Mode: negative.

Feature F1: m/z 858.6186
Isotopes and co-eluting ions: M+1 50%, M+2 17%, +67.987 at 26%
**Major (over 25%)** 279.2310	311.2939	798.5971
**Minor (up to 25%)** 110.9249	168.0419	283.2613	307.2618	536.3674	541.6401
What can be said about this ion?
Lipid: PC 18:2_20:0 (C46H88NO8P, [M+HCOO]-). Observed at 11.6 min. Energy setting: 25.
Assigned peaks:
- 798.5971 C45H85NO8P- (C2H4O2 lost)
- 536.3674 C27H55NO7P-
- 311.2939 C20H39O2-
- 307.2618 C20H35O2-
- 279.2310 C18H31O2-

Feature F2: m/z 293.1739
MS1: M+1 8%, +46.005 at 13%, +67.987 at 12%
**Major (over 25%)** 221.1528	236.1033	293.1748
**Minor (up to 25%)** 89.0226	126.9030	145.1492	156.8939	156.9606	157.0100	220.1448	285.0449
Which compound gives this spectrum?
C17H25O4-; most likely C17H26O4 as [M-H]-. No structure assigned. Confidence 0.95. Observed at 11.7 min. Energy setting: 25.
Possible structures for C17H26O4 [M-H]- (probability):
- 0.35 CC(C)(C)C1=CC(O)(CCC(=O)O)C=C(C(C)(C)C)C1=O
- 0.04 CCOC(=O)C1=CC(O)(C(C)(C)C)C(=O)C(C(C)(C)C)=C1
- 0.04 (3,5-ditert-butyl-4-hydroxyphenyl) 3-hydroxypropanoate, CC(C)(C)c1cc(OC(=O)CCO)cc(C(C)(C)C)c1O
- 0.57 other
Assigned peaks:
- 293.1748 precursor
- 236.1033 C13H16O4-•
- 221.1528 C14H21O2- (C3H4O2 lost)
- 220.1448 C14H20O2-•

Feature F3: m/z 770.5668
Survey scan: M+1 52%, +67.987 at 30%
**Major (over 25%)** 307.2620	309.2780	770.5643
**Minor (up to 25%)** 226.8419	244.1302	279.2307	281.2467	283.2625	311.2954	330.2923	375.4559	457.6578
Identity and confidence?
C43H81NO8P-; most likely C43H82NO8P as [M-H]-. No structure assigned. Confidence 0.98. Observed at 11.8 min. Energy setting: 25.
Assigned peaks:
- 770.5643 precursor
- 309.2780 C20H37O2-
- 307.2620 C20H35O2-
- 283.2625 C18H35O2-
- 281.2467 C18H33O2-
- 279.2307 C18H31O2-
- 244.1302 C8H23NO5P-

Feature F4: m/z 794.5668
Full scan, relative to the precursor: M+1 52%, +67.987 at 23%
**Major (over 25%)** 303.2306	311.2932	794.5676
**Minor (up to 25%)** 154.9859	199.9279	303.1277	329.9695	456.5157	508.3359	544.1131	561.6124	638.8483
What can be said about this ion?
C45H81NO8P-; most likely C45H82NO8P as [M-H]-. No structure assigned. Confidence 0.96. Observed at 11.8 min. Energy setting: 25.
Assigned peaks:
- 794.5676 precursor
- 508.3359 C25H51NO7P-
- 311.2932 C20H39O2-
- 303.2306 C20H31O2-

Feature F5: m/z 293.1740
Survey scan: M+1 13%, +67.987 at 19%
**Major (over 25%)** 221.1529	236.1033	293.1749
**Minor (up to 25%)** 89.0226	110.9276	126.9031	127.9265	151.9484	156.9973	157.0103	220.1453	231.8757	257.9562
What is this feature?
C17H25O4-; most likely C17H26O4 as [M-H]-. No structure assigned. Confidence 0.95. Observed at 11.9 min. Energy setting: 25.
Assigned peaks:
- 293.1749 precursor
- 236.1033 C13H16O4-•
- 221.1529 C14H21O2- (C3H4O2 lost)
- 220.1453 C14H20O2-•

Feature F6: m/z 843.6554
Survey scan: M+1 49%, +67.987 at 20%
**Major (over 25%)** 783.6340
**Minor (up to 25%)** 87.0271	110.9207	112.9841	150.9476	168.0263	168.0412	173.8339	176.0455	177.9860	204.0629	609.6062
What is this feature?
sphingomyelin; SM 41:2;O2; C46H91N2O6P; [M+HCOO]-. Observed at 12.1 min. Energy setting: 25.
Assigned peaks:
- 783.6340 C45H88N2O6P- (C2H4O2 lost)
- 204.0629 C4H15NO6P-
- 168.0412 C4H11NO4P-

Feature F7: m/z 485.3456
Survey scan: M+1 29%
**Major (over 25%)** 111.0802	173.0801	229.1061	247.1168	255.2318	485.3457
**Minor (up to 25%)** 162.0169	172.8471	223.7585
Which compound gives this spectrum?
The ion is C27H49O7-. Confidence 0.99. Observed at 12.1 min. Energy setting: 25.
Assigned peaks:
- 485.3457 precursor
- 255.2318 C16H31O2-
- 247.1168 C11H19O6-
- 229.1061 C11H17O5-
- 173.0801 C8H13O4-
- 111.0802 C7H11O-

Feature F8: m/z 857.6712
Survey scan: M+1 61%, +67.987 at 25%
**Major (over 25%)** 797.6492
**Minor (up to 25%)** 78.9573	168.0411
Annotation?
[M+HCOO]- of SM 42:2;O2, C47H93N2O6P. Confidence 1.00. Observed at 12.3 min. Energy setting: 25.
Assigned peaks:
- 797.6492 C46H90N2O6P- (C2H4O2 lost)
- 168.0411 C4H11NO4P-

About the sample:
Organism or sample type: Mus musculus
Acquired on: Thermo Q Exactive Plus Orbitrap
Material: liver
Time: 16 weeks
Treatment: normal diet
Method: negative mode, reversed phase C18
Genotype: wild type
Run details: chromatography: Reversed phase; ACQUITY UPLC CSH C18 (100 x 2.1mm,1.7um)
Data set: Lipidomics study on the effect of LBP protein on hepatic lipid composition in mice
